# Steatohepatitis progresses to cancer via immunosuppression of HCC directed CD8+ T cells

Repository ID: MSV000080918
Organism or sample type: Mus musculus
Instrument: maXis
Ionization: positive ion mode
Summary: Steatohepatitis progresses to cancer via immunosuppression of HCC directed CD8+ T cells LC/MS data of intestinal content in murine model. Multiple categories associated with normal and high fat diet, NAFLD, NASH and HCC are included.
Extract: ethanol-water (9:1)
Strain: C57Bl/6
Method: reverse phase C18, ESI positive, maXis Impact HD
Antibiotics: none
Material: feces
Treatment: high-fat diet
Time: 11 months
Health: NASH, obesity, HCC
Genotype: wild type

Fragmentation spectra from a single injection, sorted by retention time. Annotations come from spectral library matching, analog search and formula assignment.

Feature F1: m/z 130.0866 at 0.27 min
strong (>30%): 130.087 [C6H12NO2+ (precursor)]
medium (5-30%): 84.046 84.081 [C5H10N+ (CH2O2 lost)] 88.944 102.091 [C5H12NO+ (CO lost)] 112.111
weak (<5%): 102.053
Result: C6H12NO2+; most likely C6H11NO2 as [M+H]+. No structure assigned. Likely class: Carboxylic acids and derivatives.

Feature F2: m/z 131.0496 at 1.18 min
strong (>30%): 103.055 [C8H7+ (CO lost)] 131.050 [C9H7O+ (precursor)]
medium (5-30%): 84.960 86.099
weak (<5%): 102.975 128.023 129.031 129.102
Result: Ion formula C9H7O+; adduct and structure open.
Ranked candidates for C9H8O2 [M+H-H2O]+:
- 0.30 Cinnamic acid, O=C(O)C=Cc1ccccc1
- 0.70 not listed

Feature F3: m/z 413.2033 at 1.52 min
strong (>30%): 187.108 [C8H15N2O3+] 413.203 [C18H29N4O7+ (precursor)]
medium (5-30%): 188.111 199.108 [C9H15N2O3+] 227.102 316.149
weak (<5%): 90.055 102.059 137.047 181.098 200.108 209.094 217.114 228.104 230.079 258.140 334.074 410.715
Result: C18H29N4O7+; most likely C18H28N4O7 as [M+H]+. No structure assigned. Likely class: Polypeptides.
Ranked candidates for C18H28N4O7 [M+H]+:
- 0.20 CC(NC(=O)C1CCCN1C(=O)C(CCC(=O)O)NC(=O)C1CCCN1)C(=O)O (in silico)
- 0.80 not listed

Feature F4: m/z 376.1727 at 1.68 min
strong (>30%): 84.045 [C4H6NO+] 86.097 [C5H12N+] 102.056 [C4H8NO2+] 118.087 [C5H12NO2+] 183.113 [C9H15N2O2+] 187.145 [C9H19N2O2+] 228.135 [C10H18N3O3+] 229.120 [C10H17N2O4+] 231.097 259.091 358.162 [C15H24N3O7+ (H2O lost)] 374.197 376.175 [C15H26N3O8+ (precursor)]
medium (5-30%): 129.103 [C6H13N2O+] 157.097 [C7H13N2O2+] 201.089 219.096 357.169
Result: C15H26N3O8+; most likely C15H25N3O8 as [M+H]+. No structure assigned.
Ranked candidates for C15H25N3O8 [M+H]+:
- 0.14 Glu-Glu-Val, CC(C)C(NC(=O)C(CCC(=O)O)NC(=O)C(N)CCC(=O)O)C(=O)O
- 0.86 not listed

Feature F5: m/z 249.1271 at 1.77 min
strong (>30%): 104.054 [C4H10NS+] 249.127 [C10H21N2O3S+ (precursor)]
medium (5-30%): 86.098 105.057 201.125 [C9H17N2O3+ (CH4S lost)] 203.121 [C9H19N2OS+ (CH2O2 lost)]
weak (<5%): 106.051 118.087 [C5H12NO2+] 120.081 [C8H10N+] 127.088 [C6H11N2O+] 129.102 130.087 147.114 155.118 [C8H15N2O+ (C2H6O2S lost)] 158.102 175.120 229.118 232.099
Result: [M+H]+ of C10H20N2O3S. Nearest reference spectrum met-val, CSCCC(N)C(=O)NC(C(=O)O)C(C)C; the fit is partial, so an isomer is as likely. Class: Organic acids and derivatives / Carboxylic acids and derivatives.

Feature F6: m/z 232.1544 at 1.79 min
strong (>30%): 85.030 232.154 [C11H22NO4+ (precursor)]
medium (5-30%): 86.098 173.080
weak (<5%): 84.082 110.071 112.087 120.081 [C8H10N+] 129.101 144.103 [C7H14NO2+ (C4H8O2 lost)] 147.114 173.127 174.082 175.119 185.165 187.146 209.099 212.141
Result: Level 3: CAR 4:0 | C11H21NO4 | [M+H]+.

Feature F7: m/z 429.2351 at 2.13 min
strong (>30%): 215.139 [C10H19N2O3+]
medium (5-30%): 187.109 [C8H15N2O3+] 216.143 217.118 [C9H17N2O4+] 229.155 [C11H21N2O3+] 330.164 429.238 [C19H33N4O7+ (precursor)]
weak (<5%): 86.098 136.077 169.135 185.091 199.108 211.144 213.088 225.122 312.158 373.878 427.252
Result: C19H33N4O7+; most likely C19H32N4O7 as [M+H]+. No structure assigned.
Ranked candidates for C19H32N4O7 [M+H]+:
- 0.06 CC(C)C(N)C(=O)NC(CC(=O)O)C(=O)N1CCCC1C(=O)NC(C(=O)O)C(C)C (in silico)
- 0.06 CC(C)C(NC(=O)C1CCCN1C(=O)C(NC(=O)C(N)CC(=O)O)C(C)C)C(=O)O (in silico)
- 0.88 not listed

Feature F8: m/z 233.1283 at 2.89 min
strong (>30%): 216.102 [C13H14NO2+ (NH3 lost)]
medium (5-30%): 117.037 118.065 [C8H8N+ (piece *c1c[nH]c2ccccc12)] 130.065 132.081 [C9H10N+ (piece *Cc1c[nH]c2ccccc12)] 142.070 143.072 144.082 [C10H10N+ (C3H7NO2 lost)] 159.093 [C10H11N2+ tryptophan immonium] 170.061 [C11H8NO+ (C2H9NO lost)] 174.090 217.107 233.127 [C13H17N2O2+ (precursor)]
weak (<5%): 131.067 146.058 172.113 [C12H14N+ (CH3NO2 lost)] 183.820 184.101
Result: [M+H]+, C13H16N2O2, CCOC(=O)C(N)Cc1c[nH]c2ccccc12, Tryptophan ethyl ester [level 2]
